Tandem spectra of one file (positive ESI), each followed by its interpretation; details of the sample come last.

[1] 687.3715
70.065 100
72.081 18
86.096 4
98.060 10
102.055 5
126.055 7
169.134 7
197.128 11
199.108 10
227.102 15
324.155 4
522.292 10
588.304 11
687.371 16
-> C34H51N6O9+; most likely C34H50N6O9 as [M+H]+. No structure assigned. Confidence 0.94. Retention 256 s.
Chance of each structure for C34H50N6O9 [M+H]+: CC(C)C(N)C(=O)N1CCCC1C(=O)N1CCCC1C(=O)NC(CCC(=O)O)C(=O)NC(C(=O)NC(Cc1ccccc1)C(=O)O)C(C)C (in silico) 11% | something else 89%
Peak assignments: 687.371: C34H51N6O9+ precursor | 522.292: C25H40N5O7+ (loss of C9H11NO2) | 324.155: C15H22N3O5+ | 227.102: C10H15N2O4+ | 199.108: C9H15N2O3+ | 197.128: C10H17N2O2+ | 169.134: C9H17N2O+ | 126.055: C6H8NO2+ | 102.055: C4H8NO2+ | 98.060: C5H8NO+ | 86.096: C5H12N+ | 72.081: C4H10N+ | 70.065: C4H8N+

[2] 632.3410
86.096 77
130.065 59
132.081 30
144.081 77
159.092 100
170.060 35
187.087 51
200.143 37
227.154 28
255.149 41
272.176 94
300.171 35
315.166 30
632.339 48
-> C30H46N7O8+; most likely C30H45N7O8 as [M+H]+. No structure assigned. Class: Polypeptides. Confidence 0.99. Retention 258 s.
Peak assignments: 632.339: C30H46N7O8+ precursor | 315.166: C13H23N4O5+ | 300.171: C17H22N3O2+ | 272.176: C16H22N3O+ | 255.149: C16H19N2O+ | 227.154: C15H19N2+ | 200.143: C14H18N+ | 187.087: C11H11N2O+ | 170.060: C11H8NO+ | 159.092: C10H11N2+ | 144.081: C10H10N+ | 132.081: C9H10N+ | 130.065: C9H8N+ | 86.096: C5H12N+

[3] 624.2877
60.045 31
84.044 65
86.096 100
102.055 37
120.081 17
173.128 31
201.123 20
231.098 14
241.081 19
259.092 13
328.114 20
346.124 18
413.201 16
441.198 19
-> C28H42N5O11+; most likely C28H41N5O11 as [M+H]+. No structure assigned. Class: Polypeptides. Confidence 1.00. Retention 255 s.
Chance of each structure for C28H41N5O11 [M+H]+: CC(C)CC(NC(=O)C(CO)NC(=O)C(CCC(=O)O)NC(=O)C(N)CCC(=O)O)C(=O)NC(Cc1ccccc1)C(=O)O (in silico) 10% | something else 90%
Peak assignments: 441.198: C19H29N4O8+ (loss of C9H13NO3) | 413.201: C17H33O11+ | 346.124: C13H20N3O8+ | 328.114: C13H18N3O7+ | 259.092: C10H15N2O6+ | 241.081: C10H13N2O5+ | 231.098: C9H15N2O5+ | 201.123: C9H17N2O3+ | 173.128: C8H17N2O2+ | 120.081: C8H10N+ | 102.055: C4H8NO2+ | 86.096: C5H12N+ | 84.044: C4H6NO+ | 60.045: C2H6NO+

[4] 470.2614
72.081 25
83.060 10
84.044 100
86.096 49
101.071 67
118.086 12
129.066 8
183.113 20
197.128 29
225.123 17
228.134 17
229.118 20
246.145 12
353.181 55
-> C21H36N5O7+; most likely C21H35N5O7 as [M+H]+. No structure assigned. Confidence 0.98. Retention 255 s.
Chance of each structure for C21H35N5O7 [M+H]+: CC(C)CC(NC(=O)C1CCC(=O)N1)C(=O)NC(CCC(N)=O)C(=O)NC(C(=O)O)C(C)C (in silico) 17% | something else 83%
Peak assignments: 353.181: C16H25N4O5+ (loss of C5H11NO2) | 246.145: C10H20N3O4+ | 229.118: C10H17N2O4+ | 228.134: C10H18N3O3+ | 225.123: C11H17N2O3+ | 197.128: C10H17N2O2+ | 183.113: C9H15N2O2+ | 129.066: C5H9N2O2+ | 118.086: C5H12NO2+ | 101.071: C4H9N2O+ | 86.096: C5H12N+ | 84.044: C4H6NO+ | 83.060: C4H7N2+ | 72.081: C4H10N+

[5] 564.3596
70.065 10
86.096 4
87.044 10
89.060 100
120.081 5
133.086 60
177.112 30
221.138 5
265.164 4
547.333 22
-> Composition C24H54NO13+; not identified further. Confidence 1.00. Retention 255 s.
Peak assignments: 547.333: C24H51O13+ (loss of NH3) | 221.138: C10H21O5+ | 177.112: C8H17O4+ | 133.086: C6H13O3+ | 89.060: C4H9O2+ | 87.044: C4H7O2+

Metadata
Organism: Homo sapiens
Instrument: Q Exactive
Treatment: after Trikafta
Clinical group: cystic fibrosis
Dataset: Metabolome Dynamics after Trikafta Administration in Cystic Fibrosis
